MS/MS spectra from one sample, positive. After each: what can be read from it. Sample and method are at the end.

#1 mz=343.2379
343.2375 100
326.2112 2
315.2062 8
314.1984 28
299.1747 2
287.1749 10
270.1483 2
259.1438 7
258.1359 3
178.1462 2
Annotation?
C21H31N2O2+; most likely C21H30N2O2 as [M+H]+. No structure assigned. RT = 286 s.
Fragment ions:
m/z 259.1438 C15H19N2O2+
m/z 270.1483 C17H20NO2+
m/z 287.1749 C17H23N2O2+
m/z 299.1747 C18H23N2O2+
m/z 314.1984 C19H26N2O2+•
m/z 315.2062 C19H27N2O2+
m/z 326.2112 C21H28NO2+
m/z 343.2375 C21H31N2O2+ precursor

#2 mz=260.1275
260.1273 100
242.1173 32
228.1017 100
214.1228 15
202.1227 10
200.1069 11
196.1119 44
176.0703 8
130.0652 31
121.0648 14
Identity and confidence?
Ion formula C15H18NO3+; adduct and structure open. RT = 287 s.
Fragment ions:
m/z 121.0648 C8H9O+
m/z 130.0652 C9H8N+
m/z 176.0703 C10H10NO2+
m/z 196.1119 C14H14N+
m/z 200.1069 C13H14NO+
m/z 202.1227 C13H16NO+
m/z 214.1228 C14H16NO+
m/z 228.1017 C14H14NO2+
m/z 242.1173 C15H16NO2+
m/z 260.1273 C15H18NO3+ precursor

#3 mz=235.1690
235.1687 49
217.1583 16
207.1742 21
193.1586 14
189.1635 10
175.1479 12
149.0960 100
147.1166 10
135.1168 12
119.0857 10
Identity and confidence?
Ion formula C15H23O2+; adduct and structure open. RT = 287 s.
Fragment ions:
m/z 119.0857 C9H11+
m/z 135.1168 C10H15+
m/z 147.1166 C11H15+
m/z 149.0960 C10H13O+
m/z 175.1479 C13H19+
m/z 189.1635 C14H21+
m/z 193.1586 C13H21O+
m/z 207.1742 C14H23O+
m/z 217.1583 C15H21O+
m/z 235.1687 C15H23O2+ precursor

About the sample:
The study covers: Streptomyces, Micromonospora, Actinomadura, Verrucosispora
Acquired on: Q Exactive
Time: 7 days
Extract: ethyl acetate
Medium: medium A1
Method: Q Exactive, C18, positive mode
Material: bacterial culture crude extract
Strain: PTE-023
Project: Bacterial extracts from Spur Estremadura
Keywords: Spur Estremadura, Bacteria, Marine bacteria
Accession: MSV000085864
